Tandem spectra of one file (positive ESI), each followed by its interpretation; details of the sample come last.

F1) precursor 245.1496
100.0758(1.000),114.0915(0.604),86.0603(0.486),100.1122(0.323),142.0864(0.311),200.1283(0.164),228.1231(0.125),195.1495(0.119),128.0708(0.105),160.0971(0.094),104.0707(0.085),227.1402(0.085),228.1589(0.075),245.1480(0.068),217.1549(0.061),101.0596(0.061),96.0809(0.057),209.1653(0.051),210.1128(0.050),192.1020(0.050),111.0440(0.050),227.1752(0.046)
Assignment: Likely formula C11H20N2O4 ([M+H]+, ion C11H21N2O4+). Confidence 0.86. Observed at 2.6 min.

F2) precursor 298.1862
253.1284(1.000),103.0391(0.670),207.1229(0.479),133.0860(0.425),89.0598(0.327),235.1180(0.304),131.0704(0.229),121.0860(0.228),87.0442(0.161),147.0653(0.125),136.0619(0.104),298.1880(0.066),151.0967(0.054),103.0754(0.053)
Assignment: Likely formula C12H24O7 ([M+NH4]+, ion C12H28NO7+). Likely class: Carboxylic acids and derivatives. Confidence 0.97. Observed at 2.6 min.
Structure candidates for C12H24O7 [M+NH4]+, most likely first: CCOC(=O)COCCOCCOCCOCCO: 0.48 | other: 0.52

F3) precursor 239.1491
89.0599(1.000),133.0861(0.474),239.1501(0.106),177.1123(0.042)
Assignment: The ion is C10H23O6+. Likely class: Organooxygen compounds. May be an in-source fragment. Confidence 1.00. Observed at 2.6 min.

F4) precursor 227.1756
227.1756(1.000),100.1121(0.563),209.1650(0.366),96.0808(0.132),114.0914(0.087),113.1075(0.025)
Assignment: The ion is C12H23N2O2+. Confidence 0.99. Observed at 2.7 min.

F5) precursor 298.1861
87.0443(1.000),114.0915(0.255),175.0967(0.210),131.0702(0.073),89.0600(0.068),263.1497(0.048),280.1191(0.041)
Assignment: The ion is C12H28NO7+. Confidence 0.98. Observed at 2.8 min.

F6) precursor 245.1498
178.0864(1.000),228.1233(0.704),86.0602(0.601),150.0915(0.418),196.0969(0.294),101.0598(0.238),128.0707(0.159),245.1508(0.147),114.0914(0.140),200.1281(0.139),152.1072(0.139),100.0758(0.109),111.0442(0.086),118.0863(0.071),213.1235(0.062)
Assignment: The ion is C11H21N2O4+. Confidence 0.99. Observed at 2.8 min.

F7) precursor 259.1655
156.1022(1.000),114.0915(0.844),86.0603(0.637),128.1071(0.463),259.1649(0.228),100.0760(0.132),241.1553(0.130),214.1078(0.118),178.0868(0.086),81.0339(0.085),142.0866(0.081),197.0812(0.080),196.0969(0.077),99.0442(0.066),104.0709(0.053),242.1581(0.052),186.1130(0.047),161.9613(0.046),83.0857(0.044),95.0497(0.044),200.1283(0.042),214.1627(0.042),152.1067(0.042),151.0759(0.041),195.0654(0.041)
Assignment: The ion is C12H23N2O4+. Confidence 0.98. Observed at 2.8 min.

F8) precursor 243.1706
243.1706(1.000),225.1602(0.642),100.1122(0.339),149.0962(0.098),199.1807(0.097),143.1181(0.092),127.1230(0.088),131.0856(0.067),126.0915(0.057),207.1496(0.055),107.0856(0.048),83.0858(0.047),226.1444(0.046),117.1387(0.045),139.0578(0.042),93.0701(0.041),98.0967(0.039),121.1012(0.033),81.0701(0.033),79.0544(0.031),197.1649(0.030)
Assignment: Likely formula C12H22N2O3 ([M+H]+, ion C12H23N2O3+). Confidence 0.95. Observed at 2.8 min.

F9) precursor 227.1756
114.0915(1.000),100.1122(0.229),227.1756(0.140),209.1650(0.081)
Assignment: The ion is C12H23N2O2+. Confidence 0.99. Observed at 2.8 min.

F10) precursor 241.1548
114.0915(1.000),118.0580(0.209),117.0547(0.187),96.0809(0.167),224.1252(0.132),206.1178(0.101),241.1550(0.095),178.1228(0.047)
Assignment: Ion formula probably C12H21N2O3+. Confidence 0.55. Observed at 2.9 min.

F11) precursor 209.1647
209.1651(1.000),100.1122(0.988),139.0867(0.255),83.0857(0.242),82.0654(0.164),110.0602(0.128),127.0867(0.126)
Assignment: The ion is C12H21N2O+. Confidence 1.00. Observed at 2.9 min.

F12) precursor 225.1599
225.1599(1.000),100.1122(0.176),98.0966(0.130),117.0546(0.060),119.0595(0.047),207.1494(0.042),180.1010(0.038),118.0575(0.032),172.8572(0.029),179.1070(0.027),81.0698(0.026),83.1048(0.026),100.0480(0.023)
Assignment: The ion is C12H21N2O2+. Confidence 0.94. Observed at 3.0 min.

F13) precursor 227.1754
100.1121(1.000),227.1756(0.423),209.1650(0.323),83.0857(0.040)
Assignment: The ion is C12H23N2O2+. Confidence 1.00. Observed at 3.0 min.

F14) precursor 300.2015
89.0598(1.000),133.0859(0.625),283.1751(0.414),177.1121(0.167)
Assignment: [M+NH4]+ of C12H26O7: Hexaethylene glycol, OCCOCCOCCOCCOCCOCCO. Likely class: Organooxygen compounds. Confidence 0.95. Observed at 3.0 min.
Structure candidates for C12H26O7 [M+NH4]+, most likely first: Hexaethylene glycol, OCCOCCOCCOCCOCCOCCO: 0.95 | other: 0.05

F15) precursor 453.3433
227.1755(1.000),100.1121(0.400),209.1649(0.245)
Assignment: The ion is C24H45N4O4+. Confidence 0.91. Observed at 3.0 min.

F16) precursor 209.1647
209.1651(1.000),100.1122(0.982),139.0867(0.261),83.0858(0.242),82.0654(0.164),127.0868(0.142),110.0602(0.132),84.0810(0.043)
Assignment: The ion is C12H21N2O+. Confidence 1.00. Observed at 3.0 min.

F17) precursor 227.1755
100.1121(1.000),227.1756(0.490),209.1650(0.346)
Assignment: The ion is C12H23N2O2+. Confidence 1.00. Observed at 3.1 min.

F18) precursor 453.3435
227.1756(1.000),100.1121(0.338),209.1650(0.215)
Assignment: The ion is C24H45N4O4+. Confidence 0.91. Observed at 3.1 min.

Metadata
MS platform: Q Exactive
Run type: blank
Project: Moorea2021 Diel PearlJam Recharge
Accession: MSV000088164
